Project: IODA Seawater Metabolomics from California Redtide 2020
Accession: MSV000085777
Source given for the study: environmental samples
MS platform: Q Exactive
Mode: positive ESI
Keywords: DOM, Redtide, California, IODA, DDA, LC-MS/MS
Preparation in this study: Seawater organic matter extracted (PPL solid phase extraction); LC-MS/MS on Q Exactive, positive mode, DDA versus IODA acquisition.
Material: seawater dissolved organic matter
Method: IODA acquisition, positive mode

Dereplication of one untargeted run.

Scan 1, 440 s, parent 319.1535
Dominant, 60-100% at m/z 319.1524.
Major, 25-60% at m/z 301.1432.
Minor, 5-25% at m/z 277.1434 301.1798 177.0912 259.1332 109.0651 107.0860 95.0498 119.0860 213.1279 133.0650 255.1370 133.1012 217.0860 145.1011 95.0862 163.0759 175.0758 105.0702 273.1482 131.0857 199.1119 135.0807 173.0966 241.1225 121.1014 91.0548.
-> Ion formula C18H23O5+; adduct and structure open.
Possible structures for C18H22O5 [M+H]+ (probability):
  Laurycolactone A, CC1=CC(=O)C2(C)C1CC(=O)C1(C)C3C(=O)OC(C3C)C(O)C21 (0.31)
  3-hydroxy-5,17-dioxo-4,5-secoestra-2,10-diene-3-oic acid, CC12CCC3C(=CC=C(O)C(=O)O)C(=O)CCC3C1CCC2=O (0.06)
  CC12OC34CC5CC3C3OC(=O)CC6CCCC(O1)(C4C5)C63O2 (0.03)
  none of these (0.60)

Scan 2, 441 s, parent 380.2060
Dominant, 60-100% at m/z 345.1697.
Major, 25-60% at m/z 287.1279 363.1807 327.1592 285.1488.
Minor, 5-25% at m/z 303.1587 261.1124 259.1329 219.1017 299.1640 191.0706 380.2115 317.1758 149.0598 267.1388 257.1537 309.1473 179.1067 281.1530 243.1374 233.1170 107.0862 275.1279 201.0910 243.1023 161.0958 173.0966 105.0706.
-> Ion C20H30NO6+, likely [M+NH4]+ of C20H26O6; structure open.

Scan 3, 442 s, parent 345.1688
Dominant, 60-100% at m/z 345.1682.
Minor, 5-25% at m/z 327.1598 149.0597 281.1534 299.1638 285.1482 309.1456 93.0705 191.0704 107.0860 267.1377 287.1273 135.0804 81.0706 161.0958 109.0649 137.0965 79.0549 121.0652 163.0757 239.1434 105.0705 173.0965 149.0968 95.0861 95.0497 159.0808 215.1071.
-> Ion formula C20H25O5+; adduct and structure open.

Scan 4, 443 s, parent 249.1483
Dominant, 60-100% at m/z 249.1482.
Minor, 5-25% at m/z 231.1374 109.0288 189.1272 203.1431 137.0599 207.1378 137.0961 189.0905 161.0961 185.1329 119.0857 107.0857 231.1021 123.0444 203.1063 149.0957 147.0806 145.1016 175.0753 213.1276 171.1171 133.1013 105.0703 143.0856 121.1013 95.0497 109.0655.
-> Ion C15H21O3+, likely [M+H]+ of C15H20O3; structure open.

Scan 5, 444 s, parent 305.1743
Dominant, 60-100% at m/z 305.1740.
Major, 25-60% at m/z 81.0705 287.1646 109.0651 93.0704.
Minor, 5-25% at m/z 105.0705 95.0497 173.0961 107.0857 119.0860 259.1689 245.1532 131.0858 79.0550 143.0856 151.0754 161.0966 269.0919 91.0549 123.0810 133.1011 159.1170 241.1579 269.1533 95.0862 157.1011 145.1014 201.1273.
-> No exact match. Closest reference: parthenolide, C=C1C(=O)OC2C1CCC(C)=CCCC1(C)OC21 ([M+H]+ 249.1485), shifted by +56.0262 (+C3H4O). Ion C18H25O4+, neutral C18H24O4. The scaffold is a hypothesis.

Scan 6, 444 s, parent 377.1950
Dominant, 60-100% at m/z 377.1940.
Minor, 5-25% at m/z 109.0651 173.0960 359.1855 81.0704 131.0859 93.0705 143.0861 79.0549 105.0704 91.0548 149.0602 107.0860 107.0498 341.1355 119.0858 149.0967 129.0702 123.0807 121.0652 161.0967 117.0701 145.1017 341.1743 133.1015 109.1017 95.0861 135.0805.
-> Fragments: 173.0960 C12H13O+, 109.0651 C7H9O+. Ion formula C21H29O6+; adduct and structure open.

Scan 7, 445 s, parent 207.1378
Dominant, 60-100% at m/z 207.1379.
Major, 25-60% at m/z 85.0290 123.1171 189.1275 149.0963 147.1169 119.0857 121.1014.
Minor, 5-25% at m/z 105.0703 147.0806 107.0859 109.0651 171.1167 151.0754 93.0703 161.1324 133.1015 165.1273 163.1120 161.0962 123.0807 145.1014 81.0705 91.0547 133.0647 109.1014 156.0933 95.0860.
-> Fragment formulas: 189.1275 C13H17O+, 149.0963 C10H13O+, 147.1169 C11H15+, 123.1171 C9H15+, 119.0857 C9H11+, 85.0290 C4H5O2+. Ion formula C13H19O2+; adduct and structure open.

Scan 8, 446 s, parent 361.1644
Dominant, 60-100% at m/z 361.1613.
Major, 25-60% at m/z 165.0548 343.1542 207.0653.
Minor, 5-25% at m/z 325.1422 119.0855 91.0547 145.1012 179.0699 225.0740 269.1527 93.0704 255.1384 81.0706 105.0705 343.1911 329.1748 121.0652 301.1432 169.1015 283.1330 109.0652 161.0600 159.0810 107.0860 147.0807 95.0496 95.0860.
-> Peaks explained: 343.1542 C20H23O5+, 207.0653 C11H11O4+, 165.0548 C9H9O3+, 119.0855 C9H11+. Ion formula C20H25O6+; adduct and structure open.

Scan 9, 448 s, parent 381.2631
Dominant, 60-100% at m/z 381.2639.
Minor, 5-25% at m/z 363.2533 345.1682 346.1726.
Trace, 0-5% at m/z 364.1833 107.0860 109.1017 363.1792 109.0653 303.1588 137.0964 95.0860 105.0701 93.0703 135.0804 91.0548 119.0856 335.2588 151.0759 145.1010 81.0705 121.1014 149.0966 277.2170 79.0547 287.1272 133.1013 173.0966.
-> Ion formula C22H37O5+; adduct and structure open.

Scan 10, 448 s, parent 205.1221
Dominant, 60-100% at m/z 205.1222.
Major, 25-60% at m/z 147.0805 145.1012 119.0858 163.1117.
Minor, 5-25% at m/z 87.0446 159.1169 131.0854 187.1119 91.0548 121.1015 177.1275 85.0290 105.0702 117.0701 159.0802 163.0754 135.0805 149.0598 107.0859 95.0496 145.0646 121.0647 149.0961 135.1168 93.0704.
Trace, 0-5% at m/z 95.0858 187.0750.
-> Ion formula C13H17O2+; adduct and structure open.

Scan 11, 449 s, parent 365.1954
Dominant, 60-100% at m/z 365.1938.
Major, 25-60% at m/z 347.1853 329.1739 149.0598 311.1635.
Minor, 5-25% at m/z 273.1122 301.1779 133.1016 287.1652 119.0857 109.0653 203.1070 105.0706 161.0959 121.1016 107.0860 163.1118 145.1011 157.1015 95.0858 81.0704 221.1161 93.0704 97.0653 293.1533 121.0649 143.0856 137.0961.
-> No confident match or formula.

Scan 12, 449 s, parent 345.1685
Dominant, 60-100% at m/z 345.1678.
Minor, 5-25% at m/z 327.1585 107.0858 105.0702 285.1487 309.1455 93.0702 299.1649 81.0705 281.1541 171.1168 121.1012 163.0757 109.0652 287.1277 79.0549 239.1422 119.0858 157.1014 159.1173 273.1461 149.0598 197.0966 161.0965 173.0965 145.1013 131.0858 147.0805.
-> No annotation.
